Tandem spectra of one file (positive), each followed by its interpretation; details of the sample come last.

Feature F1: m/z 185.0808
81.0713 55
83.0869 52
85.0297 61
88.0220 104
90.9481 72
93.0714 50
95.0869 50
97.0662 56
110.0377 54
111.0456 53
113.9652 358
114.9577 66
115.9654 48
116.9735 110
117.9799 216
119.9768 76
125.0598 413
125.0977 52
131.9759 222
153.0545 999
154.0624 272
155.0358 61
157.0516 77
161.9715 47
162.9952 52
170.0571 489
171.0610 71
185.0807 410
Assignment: Likely formula C9H12O4 ([M+H]+, ion C9H13O4+). RT = 3 s.
Peak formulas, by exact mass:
m/z 125.0598 C7H9O2+
m/z 153.0545 C8H9O3+
m/z 154.0624 C8H10O3+•
m/z 170.0571 C8H10O4+•
m/z 185.0807 C9H13O4+ (precursor)
Possible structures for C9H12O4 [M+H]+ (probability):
3,4,5-Trimethoxyphenol, COc1cc(O)cc(OC)c1OC, p=11%
2,4,5-trimethoxyphenol, COc1cc(OC)c(OC)cc1O, p=6%
ubiquinol-0, COc1c(O)cc(C)c(O)c1OC, p=4%
none of these, p=79%

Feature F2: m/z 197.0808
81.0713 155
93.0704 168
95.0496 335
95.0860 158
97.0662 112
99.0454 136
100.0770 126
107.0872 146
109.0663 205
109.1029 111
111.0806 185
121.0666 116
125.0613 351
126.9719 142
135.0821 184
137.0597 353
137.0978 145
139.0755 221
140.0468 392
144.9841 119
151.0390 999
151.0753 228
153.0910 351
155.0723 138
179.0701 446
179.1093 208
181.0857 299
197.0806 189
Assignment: Ion formula C10H13O4+; adduct and structure open. RT = 4 s.
Peak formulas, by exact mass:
m/z 93.0704 C7H9+
m/z 95.0496 C6H7O+
m/z 95.0860 C7H11+
m/z 111.0806 C7H11O+
m/z 137.0597 C8H9O2+
m/z 139.0755 C8H11O2+
m/z 140.0468 C7H8O3+•
m/z 151.0390 C8H7O3+
m/z 151.0753 C9H11O2+
m/z 179.0701 C10H11O3+
m/z 197.0806 C10H13O4+ (precursor)
Possible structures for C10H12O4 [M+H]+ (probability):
Cantharidin, CC12C(=O)OC(=O)C1(C)C1CCC2O1, p=26%
7-methyl-4,7,8,9-tetrahydro-3H-1,5-benzodioxepine-2,6-dione, CC1CCC2=C(OCCC(=O)O2)C1=O, p=4%
none of these, p=70%

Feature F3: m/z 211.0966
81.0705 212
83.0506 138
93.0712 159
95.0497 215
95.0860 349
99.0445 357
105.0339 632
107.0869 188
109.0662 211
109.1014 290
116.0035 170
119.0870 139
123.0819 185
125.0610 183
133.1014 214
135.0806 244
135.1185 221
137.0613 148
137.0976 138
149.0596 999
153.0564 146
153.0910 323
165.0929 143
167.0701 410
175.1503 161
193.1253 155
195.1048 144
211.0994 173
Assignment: Likely formula C11H14O4 ([M+H]+, ion C11H15O4+). Class: Benzene and substituted derivatives. RT = 5 s.
Peak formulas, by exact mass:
m/z 81.0705 C6H9+
m/z 95.0497 C6H7O+
m/z 95.0860 C7H11+
m/z 99.0445 C5H7O2+
m/z 105.0339 C7H5O+
m/z 109.1014 C8H13+
m/z 149.0596 C9H9O2+
m/z 167.0701 C9H11O3+
Possible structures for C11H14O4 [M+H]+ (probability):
2-(2-Hydroxyethoxy)ethyl benzoate, O=C(OCCOCCO)c1ccccc1, p=31%
none of these, p=69%

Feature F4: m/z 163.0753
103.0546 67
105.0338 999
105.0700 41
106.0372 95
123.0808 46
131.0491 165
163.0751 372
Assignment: Ion formula C10H11O2+; adduct and structure open. May be an in-source fragment. RT = 8 s.
Peak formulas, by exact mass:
m/z 103.0546 C8H7+
m/z 105.0338 C7H5O+
m/z 105.0700 C8H9+
m/z 131.0491 C9H7O+
m/z 163.0751 C10H11O2+ (precursor)

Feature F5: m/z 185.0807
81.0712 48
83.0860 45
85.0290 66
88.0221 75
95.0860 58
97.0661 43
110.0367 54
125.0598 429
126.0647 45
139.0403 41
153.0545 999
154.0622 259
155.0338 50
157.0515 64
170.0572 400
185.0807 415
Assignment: Likely formula C9H12O4 ([M+H]+, ion C9H13O4+). Class: Phenols. RT = 9 s.
Peak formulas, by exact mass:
m/z 83.0860 C6H11+
m/z 85.0290 C4H5O2+
m/z 95.0860 C7H11+
m/z 125.0598 C7H9O2+
m/z 153.0545 C8H9O3+
m/z 154.0622 C8H10O3+•
m/z 155.0338 C7H7O4+
m/z 170.0572 C8H10O4+•
m/z 185.0807 C9H13O4+ (precursor)

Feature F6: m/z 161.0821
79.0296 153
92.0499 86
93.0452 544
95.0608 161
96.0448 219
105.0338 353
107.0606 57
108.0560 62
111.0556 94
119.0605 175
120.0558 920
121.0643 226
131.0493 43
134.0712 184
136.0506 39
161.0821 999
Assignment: Ion formula C8H9N4+; adduct and structure open. RT = 11 s.
Peak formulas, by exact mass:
m/z 79.0296 C4H3N2+
m/z 92.0499 C6H6N+
m/z 93.0452 C5H5N2+
m/z 95.0608 C5H7N2+
m/z 107.0606 C6H7N2+
m/z 108.0560 C5H6N3+
m/z 119.0605 C7H7N2+
m/z 120.0558 C6H6N3+
m/z 121.0643 C6H7N3+•
m/z 134.0712 C7H8N3+
m/z 161.0821 C8H9N4+ (precursor)

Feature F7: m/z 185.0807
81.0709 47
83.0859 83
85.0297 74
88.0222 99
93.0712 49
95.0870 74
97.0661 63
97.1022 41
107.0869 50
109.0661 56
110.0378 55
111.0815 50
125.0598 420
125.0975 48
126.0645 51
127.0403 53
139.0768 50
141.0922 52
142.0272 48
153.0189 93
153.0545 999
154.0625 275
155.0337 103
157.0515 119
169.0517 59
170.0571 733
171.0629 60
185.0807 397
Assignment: Likely formula C9H12O4 ([M+H]+, ion C9H13O4+). Class: Phenols. RT = 14 s.
Peak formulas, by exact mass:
m/z 81.0709 C6H9+
m/z 83.0859 C6H11+
m/z 97.1022 C7H13+
m/z 111.0815 C7H11O+
m/z 125.0598 C7H9O2+
m/z 153.0545 C8H9O3+
m/z 154.0625 C8H10O3+•
m/z 155.0337 C7H7O4+
m/z 170.0571 C8H10O4+•
m/z 185.0807 C9H13O4+ (precursor)

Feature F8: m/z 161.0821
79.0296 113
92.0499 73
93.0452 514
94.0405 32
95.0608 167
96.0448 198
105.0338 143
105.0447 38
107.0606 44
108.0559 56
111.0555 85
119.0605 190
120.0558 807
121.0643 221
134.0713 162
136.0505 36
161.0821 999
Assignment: Ion formula C8H9N4+; adduct and structure open. RT = 16 s.
Peak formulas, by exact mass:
m/z 79.0296 C4H3N2+
m/z 92.0499 C6H6N+
m/z 93.0452 C5H5N2+
m/z 94.0405 C4H4N3+
m/z 95.0608 C5H7N2+
m/z 105.0447 C6H5N2+
m/z 107.0606 C6H7N2+
m/z 108.0559 C5H6N3+
m/z 119.0605 C7H7N2+
m/z 120.0558 C6H6N3+
m/z 121.0643 C6H7N3+•
m/z 134.0713 C7H8N3+
m/z 161.0821 C8H9N4+ (precursor)

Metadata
Source given for the study: drinking fountain
MS platform: Q Exactive
Preparation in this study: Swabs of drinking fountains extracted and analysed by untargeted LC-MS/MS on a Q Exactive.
Run details: setting: public drinking fountain; material: drinking fountain swab
Study: Wide MS Course Human Habitat Group 5
Tags: Metabolomics, Meta-metabolimcs
